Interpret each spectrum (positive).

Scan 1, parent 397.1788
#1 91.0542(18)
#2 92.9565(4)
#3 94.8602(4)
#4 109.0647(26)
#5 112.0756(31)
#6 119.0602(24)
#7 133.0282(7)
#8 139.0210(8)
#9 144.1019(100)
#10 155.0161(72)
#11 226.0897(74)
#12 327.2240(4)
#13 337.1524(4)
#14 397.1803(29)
C19H29N2O5S+; most likely C19H28N2O5S as [M+H]+. No structure assigned. Elutes at 7.3 min.
Candidates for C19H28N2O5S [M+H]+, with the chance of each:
  0.21 COC(=O)C1CCN(C(=O)C(NS(=O)(=O)c2ccc(C)cc2)C(C)C)CC1 (in silico)
  0.79 other
Peaks:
  m/z 91.0542 C7H7+
  m/z 109.0647 C7H9O+
  m/z 112.0756 C6H10NO+
  m/z 119.0602 C7H7N2+
  m/z 133.0282 C8H5O2+
  m/z 139.0210 C7H7OS+
  m/z 144.1019 C7H14NO2+
  m/z 155.0161 C7H7O2S+
  m/z 226.0897 C11H16NO2S+ (loss of C8H13NO3)
  m/z 397.1803 C19H29N2O5S+ precursor

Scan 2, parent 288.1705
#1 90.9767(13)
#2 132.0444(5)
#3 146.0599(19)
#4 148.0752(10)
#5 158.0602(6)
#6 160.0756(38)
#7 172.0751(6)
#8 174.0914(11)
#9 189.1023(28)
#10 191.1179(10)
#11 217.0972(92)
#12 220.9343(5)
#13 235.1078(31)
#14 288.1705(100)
Ion formula C16H22N3O2+; adduct and structure open. Elutes at 6.2 min.
Peaks:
  m/z 132.0444 C8H6NO+ (loss of C8H16N2O)
  m/z 146.0599 C9H8NO+ (loss of C7H14N2O)
  m/z 148.0752 C9H10NO+ (loss of C7H12N2O)
  m/z 158.0602 C10H8NO+ (loss of C6H14N2O)
  m/z 160.0756 C10H10NO+ (loss of C6H12N2O)
  m/z 172.0751 C11H10NO+ (loss of C5H12N2O)
  m/z 174.0914 C11H12NO+ (loss of C5H10N2O)
  m/z 189.1023 C11H13N2O+ (loss of C5H9NO)
  m/z 191.1179 C11H15N2O+ (loss of C5H7NO)
  m/z 217.0972 C12H13N2O2+ (loss of C4H9N)
  m/z 288.1705 C16H22N3O2+ precursor

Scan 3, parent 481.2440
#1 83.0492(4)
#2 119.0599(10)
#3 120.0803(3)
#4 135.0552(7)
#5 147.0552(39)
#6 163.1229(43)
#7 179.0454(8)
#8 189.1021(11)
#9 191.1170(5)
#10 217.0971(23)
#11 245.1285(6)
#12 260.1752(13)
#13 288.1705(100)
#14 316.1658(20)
C26H32N4O5, [M+H]+: CC(C)C(NC(=O)N1c2ccccc2NC(=O)C1C(C)C)C(=O)NC(Cc1ccccc1)C(=O)O or an isomer (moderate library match). Elutes at 6.7 min.
Peaks:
  m/z 119.0599 C7H7N2+
  m/z 120.0803 C8H10N+
  m/z 135.0552 C7H7N2O+
  m/z 147.0552 C8H7N2O+
  m/z 163.1229 C10H15N2+
  m/z 179.0454 C8H7N2O3+
  m/z 189.1021 C11H13N2O+
  m/z 191.1170 C11H15N2O+
  m/z 217.0971 C12H13N2O2+
  m/z 245.1285 C14H17N2O2+
  m/z 260.1752 C15H22N3O+
  m/z 288.1705 C16H22N3O2+ (loss of C10H11NO3)
  m/z 316.1658 C17H22N3O3+ (loss of C9H11NO2)

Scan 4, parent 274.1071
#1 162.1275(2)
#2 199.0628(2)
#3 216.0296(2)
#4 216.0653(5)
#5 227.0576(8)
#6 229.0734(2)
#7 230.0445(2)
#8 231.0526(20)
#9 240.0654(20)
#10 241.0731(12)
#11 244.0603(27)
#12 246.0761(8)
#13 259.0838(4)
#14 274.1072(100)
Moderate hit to 4-ethoxy-7,8-dimethoxyfuro[2,3-b]quinoline, c12ccc(OC)c(OC)c1nc1occc1c2OCC; C15H15NO4 as [M+H]+. The formula is firmer than the structure. Elutes at 6.6 min.
Peaks:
  m/z 216.0296 C11H6NO4+ (loss of C4H10)
  m/z 216.0653 C12H10NO3+ (loss of C3H6O)
  m/z 227.0576 C13H9NO3+•
  m/z 230.0445 C12H8NO4+ (loss of C3H8)
  m/z 231.0526 C12H9NO4+•
  m/z 240.0654 C14H10NO3+ (loss of CH6O)
  m/z 241.0731 C14H11NO3+•
  m/z 244.0603 C13H10NO4+ (loss of C2H6)
  m/z 246.0761 C13H12NO4+ (loss of C2H4)
  m/z 259.0838 C14H13NO4+•
  m/z 274.1072 C15H16NO4+ precursor

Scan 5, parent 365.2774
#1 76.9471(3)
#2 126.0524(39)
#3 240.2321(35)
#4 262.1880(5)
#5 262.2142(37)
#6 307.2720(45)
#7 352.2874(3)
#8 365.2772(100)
Lauramidopropyl betaine, CCCCCCCCCCCC(=O)NCCC[N+](C)(C)CC(=O)[O-] or a close isomer (C19H38N2O3, [M+Na]+). Class: Carboxylic acids and derivatives. Elutes at 7.0 min.
Candidates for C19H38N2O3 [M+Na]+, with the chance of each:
  0.94 Lauramidopropyl betaine, CCCCCCCCCCCC(=O)NCCC[N+](C)(C)CC(=O)[O-]
  0.06 other
Peaks:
  m/z 126.0524 C4H9NNaO2+
  m/z 240.2321 C15H30NO+ (loss of C4H8NNaO2)
  m/z 262.2142 C15H29NNaO+ (loss of C4H9NO2)
  m/z 307.2720 C17H36N2NaO+ (loss of C2H2O2)
  m/z 365.2772 C19H38N2NaO3+ precursor

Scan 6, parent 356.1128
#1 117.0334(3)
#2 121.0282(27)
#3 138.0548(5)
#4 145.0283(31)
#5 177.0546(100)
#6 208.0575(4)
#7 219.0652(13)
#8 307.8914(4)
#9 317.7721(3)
Ion formula C19H18NO6+; adduct and structure open. Elutes at 7.0 min.
Peaks:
  m/z 121.0282 C7H5O2+
  m/z 138.0548 C7H8NO2+
  m/z 145.0283 C9H5O2+
  m/z 177.0546 C10H9O3+ (loss of C9H9NO3)
  m/z 219.0652 C12H11O4+ (loss of C7H7NO2)

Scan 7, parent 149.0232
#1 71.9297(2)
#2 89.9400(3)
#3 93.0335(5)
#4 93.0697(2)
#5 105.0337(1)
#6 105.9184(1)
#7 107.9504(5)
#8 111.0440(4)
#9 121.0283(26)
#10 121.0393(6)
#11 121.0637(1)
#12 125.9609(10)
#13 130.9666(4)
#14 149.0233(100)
Ion formula C8H5O3+; adduct and structure open. Elutes at 7.3 min.
Peaks:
  m/z 93.0335 C6H5O+ (loss of C2O2)
  m/z 121.0283 C7H5O2+ (loss of CO)
  m/z 149.0233 C8H5O3+ precursor

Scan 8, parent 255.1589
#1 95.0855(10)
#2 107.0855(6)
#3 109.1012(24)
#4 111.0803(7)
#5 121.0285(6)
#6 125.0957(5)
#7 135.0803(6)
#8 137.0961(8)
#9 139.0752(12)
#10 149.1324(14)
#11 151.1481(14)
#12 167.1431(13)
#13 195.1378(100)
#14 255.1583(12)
Ion formula C14H23O4+; adduct and structure open. Elutes at 6.9 min.
Peaks:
  m/z 95.0855 C7H11+ (loss of C7H12O4)
  m/z 107.0855 C8H11+ (loss of C6H12O4)
  m/z 109.1012 C8H13+ (loss of C6H10O4)
  m/z 111.0803 C7H11O+ (loss of C7H12O3)
  m/z 121.0285 C7H5O2+ (loss of C7H18O2)
  m/z 125.0957 C8H13O+ (loss of C6H10O3)
  m/z 135.0803 C9H11O+ (loss of C5H12O3)
  m/z 137.0961 C9H13O+ (loss of C5H10O3)
  m/z 139.0752 C8H11O2+ (loss of C6H12O2)
  m/z 149.1324 C11H17+ (loss of C3H6O4)
  m/z 151.1481 C11H19+ (loss of C3H4O4)
  m/z 167.1431 C11H19O+ (loss of C3H4O3)
  m/z 195.1378 C12H19O2+ (loss of C2H4O2)
  m/z 255.1583 C14H23O4+ precursor

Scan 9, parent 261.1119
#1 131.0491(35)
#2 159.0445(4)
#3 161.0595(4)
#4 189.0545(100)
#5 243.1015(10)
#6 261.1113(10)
Ion formula C15H17O4+; adduct and structure open. Elutes at 6.7 min.
Candidates, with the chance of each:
  0.30 Meranzin, COc1ccc2ccc(=O)oc2c1CC(O)C(C)(C)O as [M+H-H2O]+
  0.16 Isomeranzin, COc1ccc2ccc(=O)oc2c1CC(=O)C(C)C as [M+H]+
  0.14 Meranzin, COc1ccc2ccc(=O)oc2c1CC1OC1(C)C as [M+H]+
  0.40 other
Peaks:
  m/z 131.0491 C9H7O+ (loss of C6H10O3)
  m/z 159.0445 C10H7O2+ (loss of C5H10O2)
  m/z 189.0545 C11H9O3+ (loss of C4H8O)
  m/z 243.1015 C15H15O3+ (loss of H2O)
  m/z 261.1113 C15H17O4+ precursor

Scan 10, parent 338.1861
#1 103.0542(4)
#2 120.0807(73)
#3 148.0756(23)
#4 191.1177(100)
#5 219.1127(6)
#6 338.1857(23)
[M+H]+ of C20H23N3O2; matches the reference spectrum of C(c1ccccc1)C(N)C(=O)N1CC2CC(C1)c1cccc(=O)n1C2. A positional isomer or stereoisomer could give the same spectrum. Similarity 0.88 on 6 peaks. Elutes at 7.3 min.
Peaks:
  m/z 103.0542 C8H7+
  m/z 120.0807 C8H10N+ phenylalanine immonium
  m/z 148.0756 C9H10NO+ (loss of C11H14N2O)
  m/z 191.1177 C11H15N2O+ (loss of C9H9NO)
  m/z 219.1127 C12H15N2O2+ (loss of C8H9N)
  m/z 338.1857 C20H24N3O2+ precursor

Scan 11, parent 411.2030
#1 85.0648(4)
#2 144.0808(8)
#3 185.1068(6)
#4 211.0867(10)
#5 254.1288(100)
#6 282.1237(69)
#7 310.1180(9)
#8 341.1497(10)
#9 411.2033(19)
[M+H]+ of C22H26N4O4; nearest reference CC(C(=O)NCC1CCCO1)N1C(=O)N2CCc3c([nH]c4ccccc34)C2(C)C1=O, or a close isomer. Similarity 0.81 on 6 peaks. Elutes at 6.7 min.
Peaks:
  m/z 144.0808 C10H10N+
  m/z 185.1068 C12H13N2+
  m/z 211.0867 C13H11N2O+
  m/z 254.1288 C15H16N3O+ (loss of C7H11NO3)
  m/z 282.1237 C16H16N3O2+ (loss of C6H11NO2)
  m/z 310.1180 C17H16N3O3+ (loss of C5H11NO)
  m/z 411.2033 C22H27N4O4+ precursor

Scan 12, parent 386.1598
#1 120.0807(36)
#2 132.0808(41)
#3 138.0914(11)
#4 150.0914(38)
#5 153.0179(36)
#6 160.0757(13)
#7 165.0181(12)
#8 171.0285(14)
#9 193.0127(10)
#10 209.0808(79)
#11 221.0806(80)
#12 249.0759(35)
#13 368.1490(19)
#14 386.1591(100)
C21H23NO6, [M+H]+: CC1(C)CC(=O)c2c(O)cc(OCC(=O)Nc3ccc(CCO)cc3)cc2O1 or an isomer (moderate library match). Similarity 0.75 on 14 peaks. Elutes at 7.0 min.
Peaks:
  m/z 120.0807 C8H10N+
  m/z 132.0808 C9H10N+
  m/z 138.0914 C8H12NO+
  m/z 150.0914 C9H12NO+
  m/z 153.0179 C7H5O4+
  m/z 160.0757 C10H10NO+
  m/z 165.0181 C8H5O4+
  m/z 193.0127 C9H5O5+ (loss of C12H19NO)
  m/z 209.0808 C11H13O4+ (loss of C10H11NO2)
  m/z 221.0806 C12H13O4+ (loss of C9H11NO2)
  m/z 249.0759 C13H13O5+ (loss of C8H11NO)
  m/z 368.1490 C21H22NO5+ (loss of H2O)
  m/z 386.1591 C21H24NO6+ precursor

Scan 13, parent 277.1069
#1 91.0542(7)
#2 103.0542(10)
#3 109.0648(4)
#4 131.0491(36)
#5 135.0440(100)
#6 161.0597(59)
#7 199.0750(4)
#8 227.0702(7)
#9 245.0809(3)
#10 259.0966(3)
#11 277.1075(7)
Neutral formula C15H16O5 ([M+H]+); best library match 7,8-dihydromethysticin, SMILES COC1=CC(=O)OC(CCc2ccc3c(c2)OCO3)C1. No standard was run, so an isomer is possible. Elutes at 6.8 min.
Peaks:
  m/z 103.0542 C8H7+ (loss of C7H10O5)
  m/z 109.0648 C7H9O+ (loss of C8H8O4)
  m/z 131.0491 C9H7O+ (loss of C6H10O4)
  m/z 135.0440 C8H7O2+ methylenedioxybenzyl or methoxybenzoyl
  m/z 161.0597 C10H9O2+ (loss of C5H8O3)
  m/z 199.0750 C13H11O2+ (loss of C2H6O3)
  m/z 227.0702 C14H11O3+ (loss of CH6O2)
  m/z 245.0809 C14H13O4+ (loss of CH4O)
  m/z 259.0966 C15H15O4+ (loss of H2O)
  m/z 277.1075 C15H17O5+ precursor

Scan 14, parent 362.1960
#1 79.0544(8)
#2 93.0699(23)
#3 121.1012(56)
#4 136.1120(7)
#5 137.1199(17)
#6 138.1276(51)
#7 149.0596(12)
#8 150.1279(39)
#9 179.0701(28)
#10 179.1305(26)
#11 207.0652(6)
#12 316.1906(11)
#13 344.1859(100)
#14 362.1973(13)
C20H28NO5+; most likely C20H27NO5 as [M+H]+. No structure assigned. Elutes at 6.6 min.
Candidates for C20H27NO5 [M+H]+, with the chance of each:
  0.14 COc1cc(C(C)=O)ccc1OCC(=O)N1CCC2(O)CCCCC2C1 (in silico)
  0.86 other
Peaks:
  m/z 79.0544 C6H7+
  m/z 93.0699 C7H9+
  m/z 121.1012 C9H13+
  m/z 136.1120 C9H14N+
  m/z 138.1276 C9H16N+
  m/z 149.0596 C9H9O2+
  m/z 150.1279 C10H16N+
  m/z 179.0701 C10H11O3+ (loss of C10H17NO2)
  m/z 179.1305 C11H17NO+•
  m/z 207.0652 C11H11O4+ (loss of C9H17NO)
  m/z 316.1906 C19H26NO3+ (loss of CH2O2)
  m/z 344.1859 C20H26NO4+ (loss of H2O)
  m/z 362.1973 C20H28NO5+ precursor

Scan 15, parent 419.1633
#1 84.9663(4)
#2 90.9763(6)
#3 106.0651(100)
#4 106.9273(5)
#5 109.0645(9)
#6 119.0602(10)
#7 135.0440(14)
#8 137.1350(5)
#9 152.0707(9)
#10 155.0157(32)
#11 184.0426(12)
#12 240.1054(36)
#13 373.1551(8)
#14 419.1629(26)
C21H27N2O5S+; most likely C21H26N2O5S as [M+H]+. No structure assigned. Elutes at 7.3 min.
Candidates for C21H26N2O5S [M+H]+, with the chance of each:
  0.21 Cc1ccc(S(=O)(=O)NC(CC(C)C)C(=O)NC(C(=O)O)c2ccccc2)cc1 (in silico)
  0.79 other
Peaks:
  m/z 106.0651 C7H8N+
  m/z 109.0645 C7H9O+
  m/z 119.0602 C7H7N2+
  m/z 135.0440 C8H7O2+
  m/z 152.0707 C8H10NO2+
  m/z 155.0157 C7H7O2S+
  m/z 184.0426 C8H10NO2S+
  m/z 240.1054 C12H18NO2S+ (loss of C9H9NO3)
  m/z 419.1629 C21H27N2O5S+ precursor

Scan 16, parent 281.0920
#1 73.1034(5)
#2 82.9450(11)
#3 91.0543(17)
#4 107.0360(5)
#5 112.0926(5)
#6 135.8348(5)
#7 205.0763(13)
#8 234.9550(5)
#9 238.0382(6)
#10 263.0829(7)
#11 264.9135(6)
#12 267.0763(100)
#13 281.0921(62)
C16H13N2O3+; most likely C16H12N2O3 as [M+H]+. No structure assigned. Elutes at 6.8 min.
Candidates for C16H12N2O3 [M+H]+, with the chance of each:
  0.36 methyl 6-acetylphenazine-1-carboxylate, COC(=O)c1cccc2nc3c(C(C)=O)cccc3nc12
  0.64 other
Peaks:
  m/z 91.0543 C7H7+ (loss of C9H6N2O3)
  m/z 205.0763 C14H9N2+ (loss of C2H4O3)
  m/z 267.0763 C15H11N2O3+ (loss of CH2)
  m/z 281.0921 C16H13N2O3+ precursor

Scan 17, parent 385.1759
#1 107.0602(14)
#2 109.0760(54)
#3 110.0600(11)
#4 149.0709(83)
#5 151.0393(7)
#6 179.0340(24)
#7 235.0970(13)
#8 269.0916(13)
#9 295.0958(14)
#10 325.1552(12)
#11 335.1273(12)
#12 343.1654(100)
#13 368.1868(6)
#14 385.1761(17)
C21H25N2O5+; most likely C21H24N2O5 as [M+H]+. No structure assigned. Elutes at 6.3 min.
Peaks:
  m/z 107.0602 C6H7N2+
  m/z 109.0760 C6H9N2+
  m/z 110.0600 C6H8NO+
  m/z 149.0709 C8H9N2O+
  m/z 151.0393 C8H7O3+
  m/z 179.0340 C9H7O4+
  m/z 235.0970 C13H15O4+ (loss of C8H10N2O)
  m/z 269.0916 C15H13N2O3+ (loss of C6H12O2)
  m/z 295.0958 C18H15O4+ (loss of C3H10N2O)
  m/z 325.1552 C19H21N2O3+ (loss of C2H4O2)
  m/z 343.1654 C19H23N2O4+ (loss of C2H2O)
  m/z 385.1761 C21H25N2O5+ precursor

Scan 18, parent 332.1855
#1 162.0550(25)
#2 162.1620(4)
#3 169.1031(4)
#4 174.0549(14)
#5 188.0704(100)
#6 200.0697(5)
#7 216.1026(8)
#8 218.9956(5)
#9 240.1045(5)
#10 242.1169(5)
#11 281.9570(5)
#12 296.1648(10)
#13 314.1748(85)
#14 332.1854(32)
Ion formula C19H26NO4+; adduct and structure open. Elutes at 6.3 min.
Peaks:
  m/z 162.0550 C9H8NO2+ (loss of C10H18O2)
  m/z 174.0549 C10H8NO2+ (loss of C9H18O2)
  m/z 188.0704 C11H10NO2+ (loss of C8H16O2)
  m/z 200.0697 C12H10NO2+ (loss of C7H16O2)
  m/z 216.1026 C13H14NO2+ (loss of C6H12O2)
  m/z 242.1169 C15H16NO2+ (loss of C4H10O2)
  m/z 296.1648 C19H22NO2+ (loss of 2 H2O)
  m/z 314.1748 C19H24NO3+ (loss of H2O)
  m/z 332.1854 C19H26NO4+ precursor

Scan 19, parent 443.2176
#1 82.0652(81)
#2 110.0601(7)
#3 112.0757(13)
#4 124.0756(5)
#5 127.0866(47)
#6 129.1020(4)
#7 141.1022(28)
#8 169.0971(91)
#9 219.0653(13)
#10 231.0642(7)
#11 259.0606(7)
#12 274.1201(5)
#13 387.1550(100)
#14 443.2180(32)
C24H30N2O6, [M+H]+: Cc1c(C)c2c(OCC(=O)N3CCC(C(N)=O)CC3)cc3c(c2oc1=O)CCC(C)(C)O3 or an isomer (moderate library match). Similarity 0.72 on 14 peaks. Elutes at 6.5 min.
Peaks:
  m/z 110.0601 C6H8NO+
  m/z 112.0757 C6H10NO+
  m/z 124.0756 C7H10NO+
  m/z 127.0866 C6H11N2O+
  m/z 129.1020 C6H13N2O+
  m/z 141.1022 C7H13N2O+
  m/z 169.0971 C8H13N2O2+
  m/z 219.0653 C12H11O4+
  m/z 231.0642 C13H11O4+
  m/z 259.0606 C14H11O5+ (loss of C10H20N2O)
  m/z 387.1550 C20H23N2O6+ (loss of C4H8)
  m/z 443.2180 C24H31N2O6+ precursor

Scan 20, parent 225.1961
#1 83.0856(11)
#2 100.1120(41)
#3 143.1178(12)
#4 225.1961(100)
Dicyclohexylurea, O=C(NC1CCCCC1)NC1CCCCC1; C13H24N2O, [M+H]+. No standard was run. Elutes at 7.0 min.
Candidates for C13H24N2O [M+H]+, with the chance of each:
  0.98 Dicyclohexylurea, O=C(NC1CCCCC1)NC1CCCCC1
  0.02 other
Peaks:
  m/z 83.0856 C6H11+ (loss of C7H14N2O)
  m/z 100.1120 C6H14N+ (loss of C7H11NO)
  m/z 143.1178 C7H15N2O+ (loss of C6H10)
  m/z 225.1961 C13H25N2O+ precursor

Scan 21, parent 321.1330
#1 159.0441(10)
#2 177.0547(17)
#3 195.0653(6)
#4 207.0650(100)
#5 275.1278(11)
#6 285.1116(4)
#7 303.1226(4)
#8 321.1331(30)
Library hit: mycophenolic acid; C17H20O6; [M+H]+; COc1c(C)c2c(c(O)c1CC=C(C)CCC(=O)O)C(=O)OC2. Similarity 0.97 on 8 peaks. Elutes at 6.7 min.
Peaks:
  m/z 159.0441 C10H7O2+ (loss of C7H14O4)
  m/z 177.0547 C10H9O3+ (loss of C7H12O3)
  m/z 195.0653 C10H11O4+ (loss of C7H10O2)
  m/z 207.0650 C11H11O4+ (loss of C6H10O2)
  m/z 275.1278 C16H19O4+ (loss of CH2O2)
  m/z 285.1116 C17H17O4+ (loss of 2 H2O)
  m/z 303.1226 C17H19O5+ (loss of H2O)
  m/z 321.1331 C17H21O6+ precursor

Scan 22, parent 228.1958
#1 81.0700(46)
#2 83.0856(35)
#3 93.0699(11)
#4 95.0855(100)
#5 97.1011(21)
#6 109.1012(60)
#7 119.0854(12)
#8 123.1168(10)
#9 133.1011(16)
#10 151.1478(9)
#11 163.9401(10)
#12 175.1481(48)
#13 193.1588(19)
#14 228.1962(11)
Ion formula C13H26NO2+; adduct and structure open. Class: Fatty Acyls. Elutes at 6.8 min.
Peaks:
  m/z 81.0700 C6H9+ (loss of C7H17NO2)
  m/z 83.0856 C6H11+ (loss of C7H15NO2)
  m/z 93.0699 C7H9+ (loss of C6H17NO2)
  m/z 95.0855 C7H11+ (loss of C6H15NO2)
  m/z 97.1011 C7H13+ (loss of C6H13NO2)
  m/z 109.1012 C8H13+ (loss of C5H13NO2)
  m/z 119.0854 C9H11+ (loss of C4H15NO2)
  m/z 123.1168 C9H15+ (loss of C4H11NO2)
  m/z 133.1011 C10H13+ (loss of C3H13NO2)
  m/z 151.1478 C11H19+ (loss of C2H7NO2)
  m/z 175.1481 C13H19+ (loss of 2 H2O + NH3)
  m/z 193.1588 C13H21O+ (loss of H2O + NH3)
  m/z 228.1962 C13H26NO2+ precursor

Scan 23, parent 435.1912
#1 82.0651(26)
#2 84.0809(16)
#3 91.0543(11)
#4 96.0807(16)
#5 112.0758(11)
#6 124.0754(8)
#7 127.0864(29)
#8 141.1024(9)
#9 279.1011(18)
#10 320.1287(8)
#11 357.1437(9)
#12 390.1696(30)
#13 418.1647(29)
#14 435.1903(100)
Ion formula C25H27N2O5+; adduct and structure open. Elutes at 6.5 min.
Peaks:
  m/z 82.0651 C5H8N+
  m/z 84.0809 C5H10N+
  m/z 91.0543 C7H7+
  m/z 96.0807 C6H10N+
  m/z 112.0758 C6H10NO+
  m/z 124.0754 C7H10NO+
  m/z 127.0864 C6H11N2O+
  m/z 141.1024 C7H13N2O+
  m/z 279.1011 C18H15O3+ (loss of C7H12N2O2)
  m/z 320.1287 C20H18NO3+ (loss of C5H9NO2)
  m/z 357.1437 C19H21N2O5+ (loss of C6H6)
  m/z 390.1696 C24H24NO4+ (loss of CH3NO)
  m/z 418.1647 C25H24NO5+ (loss of NH3)
  m/z 435.1903 C25H27N2O5+ precursor

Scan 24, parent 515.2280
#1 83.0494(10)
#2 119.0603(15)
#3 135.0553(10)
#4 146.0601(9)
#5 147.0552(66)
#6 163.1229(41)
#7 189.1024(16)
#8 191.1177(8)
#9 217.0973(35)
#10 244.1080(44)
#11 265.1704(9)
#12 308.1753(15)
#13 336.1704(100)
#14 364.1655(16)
C29H30N4O5, [M+H]+: CC(C)C1C(=O)Nc2ccccc2N1C(=O)NC(Cc1ccccc1)C(=O)NC(C(=O)O)c1ccccc1 or an isomer (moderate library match). Elutes at 7.3 min.
Peaks:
  m/z 119.0603 C7H7N2+
  m/z 135.0553 C7H7N2O+
  m/z 146.0601 C9H8NO+
  m/z 147.0552 C8H7N2O+
  m/z 163.1229 C10H15N2+
  m/z 189.1024 C11H13N2O+
  m/z 191.1177 C11H15N2O+
  m/z 217.0973 C12H13N2O2+
  m/z 244.1080 C13H14N3O2+
  m/z 265.1704 C18H21N2+
  m/z 308.1753 C19H22N3O+
  m/z 336.1704 C20H22N3O2+ (loss of C9H9NO3)

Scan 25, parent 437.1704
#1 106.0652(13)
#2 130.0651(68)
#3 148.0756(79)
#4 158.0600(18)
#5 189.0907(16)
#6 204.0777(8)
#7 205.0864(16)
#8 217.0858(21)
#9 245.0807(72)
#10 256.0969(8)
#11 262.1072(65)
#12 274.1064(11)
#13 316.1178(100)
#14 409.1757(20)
Best ion formula, uncertain: C24H25N2O6+. Elutes at 7.2 min.
Peaks:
  m/z 106.0652 C7H8N+
  m/z 130.0651 C9H8N+
  m/z 148.0756 C9H10NO+
  m/z 158.0600 C10H8NO+
  m/z 189.0907 C12H13O2+
  m/z 205.0864 C12H13O3+
  m/z 217.0858 C13H13O3+
  m/z 245.0807 C14H13O4+ (loss of C10H12N2O2)
  m/z 256.0969 C15H14NO3+ (loss of C9H11NO3)
  m/z 262.1072 C14H16NO4+ (loss of C10H9NO2)
  m/z 274.1064 C15H16NO4+ (loss of C9H9NO2)
  m/z 316.1178 C17H18NO5+ (loss of C7H7NO)
  m/z 409.1757 C23H25N2O5+ (loss of CO)

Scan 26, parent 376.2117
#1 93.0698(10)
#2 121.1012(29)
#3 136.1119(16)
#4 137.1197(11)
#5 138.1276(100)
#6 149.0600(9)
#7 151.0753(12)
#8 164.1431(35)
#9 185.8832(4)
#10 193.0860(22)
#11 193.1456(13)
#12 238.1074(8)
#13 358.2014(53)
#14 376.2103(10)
C21H30NO5+; most likely C21H29NO5 as [M+H]+. No structure assigned. Elutes at 7.0 min.
Candidates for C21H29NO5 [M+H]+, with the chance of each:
  0.13 COc1cc(C(C)=O)ccc1OC(C)C(=O)N1CCC2(O)CCCCC2C1 (in silico)
  0.87 other
Peaks:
  m/z 93.0698 C7H9+
  m/z 121.1012 C9H13+
  m/z 136.1119 C9H14N+
  m/z 138.1276 C9H16N+
  m/z 149.0600 C9H9O2+
  m/z 151.0753 C9H11O2+
  m/z 164.1431 C11H18N+
  m/z 193.0860 C11H13O3+ (loss of C10H17NO2)
  m/z 193.1456 C12H19NO+•
  m/z 238.1074 C12H16NO4+ (loss of C9H14O)
  m/z 358.2014 C21H28NO4+ (loss of H2O)
  m/z 376.2103 C21H30NO5+ precursor

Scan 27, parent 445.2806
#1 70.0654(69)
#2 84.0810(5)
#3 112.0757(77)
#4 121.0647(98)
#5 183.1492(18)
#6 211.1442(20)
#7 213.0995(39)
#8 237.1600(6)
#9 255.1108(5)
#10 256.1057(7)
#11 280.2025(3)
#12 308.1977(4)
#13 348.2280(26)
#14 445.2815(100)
Level 3: C24H36N4O4 | [M+H]+ | COc1ccccc1CNC(=O)C(NC(=O)C1CCN(C(=O)C2CCCN2)CC1)C(C)C or isomer. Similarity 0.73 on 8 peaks. Elutes at 6.9 min.
Peaks:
  m/z 112.0757 C6H10NO+
  m/z 121.0647 C8H9O+
  m/z 183.1492 C10H19N2O+
  m/z 211.1442 C11H19N2O2+
  m/z 237.1600 C13H21N2O2+
  m/z 280.2025 C15H26N3O2+ (loss of C9H11NO2)
  m/z 308.1977 C16H26N3O3+ (loss of C8H11NO)
  m/z 348.2280 C19H30N3O3+ (loss of C5H7NO)
  m/z 445.2815 C24H37N4O4+ precursor

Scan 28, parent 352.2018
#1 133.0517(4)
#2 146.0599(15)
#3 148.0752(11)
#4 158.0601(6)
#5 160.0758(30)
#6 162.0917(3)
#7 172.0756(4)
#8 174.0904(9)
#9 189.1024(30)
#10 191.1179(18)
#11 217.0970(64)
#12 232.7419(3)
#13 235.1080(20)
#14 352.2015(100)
Level 3: C21H25N3O2 | [M+H]+ | CC(C)c1ccc(NC(=O)N2CC3CC(C2)c2cccc(=O)n2C3)cc1 or isomer. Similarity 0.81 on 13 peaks. Elutes at 7.1 min.
Peaks:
  m/z 146.0599 C9H8NO+
  m/z 148.0752 C9H10NO+
  m/z 158.0601 C10H8NO+ (loss of C11H18N2O)
  m/z 160.0758 C10H10NO+ (loss of C11H16N2O)
  m/z 162.0917 C10H12NO+ (loss of C11H14N2O)
  m/z 172.0756 C11H10NO+ (loss of C10H16N2O)
  m/z 174.0904 C11H12NO+ (loss of C10H14N2O)
  m/z 189.1024 C11H13N2O+ (loss of C10H13NO)
  m/z 191.1179 C11H15N2O+ (loss of C10H11NO)
  m/z 217.0970 C12H13N2O2+ (loss of C9H13N)
  m/z 352.2015 C21H26N3O2+ precursor

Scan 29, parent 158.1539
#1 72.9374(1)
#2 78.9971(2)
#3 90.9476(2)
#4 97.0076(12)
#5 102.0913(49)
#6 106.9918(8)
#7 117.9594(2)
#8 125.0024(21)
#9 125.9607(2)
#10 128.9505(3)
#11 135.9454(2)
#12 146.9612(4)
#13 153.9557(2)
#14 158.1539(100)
Ion formula C9H20NO+; adduct and structure open. Elutes at 6.4 min.
Peaks:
  m/z 102.0913 C5H12NO+ (loss of C4H8)
  m/z 158.1539 C9H20NO+ precursor

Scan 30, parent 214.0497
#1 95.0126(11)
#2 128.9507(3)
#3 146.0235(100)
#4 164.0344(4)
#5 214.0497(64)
C12H8NO3+; most likely C12H7NO3 as [M+H]+. No structure assigned. Elutes at 6.8 min.
Candidates, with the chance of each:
  0.04 1,3-benzoxazol-2-yl(furan-2-yl)methanone, O=C(c1ccco1)c1nc2ccccc2o1 as [M+H]+
  0.03 2-(furan-2-carbonylamino)benzoic acid, O=C(Nc1ccccc1C(=O)O)c1ccco1 as [M+H-H2O]+
  0.03 2-(furan-2-yl)-3,1-benzoxazin-4-one, O=c1oc(-c2ccco2)nc2ccccc12 as [M+H]+
  0.90 other
Peaks:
  m/z 95.0126 C5H3O2+ (loss of C7H5NO)
  m/z 164.0344 C8H6NO3+ (loss of C4H2)
  m/z 214.0497 C12H8NO3+ precursor

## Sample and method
Mass spectrometer: Q Exactive
Study design: A mixture of natural products from the NIH collection was analysed by LC-MS on a Q Exactive.
Preparation in this study: Natural products mixture analysed on a Q Exactive with a 10 cm C18 column.
Material: NIH natural products mixture
Method: Q Exactive, C18 column 10 cm
Dataset: NIH NP mixture UV
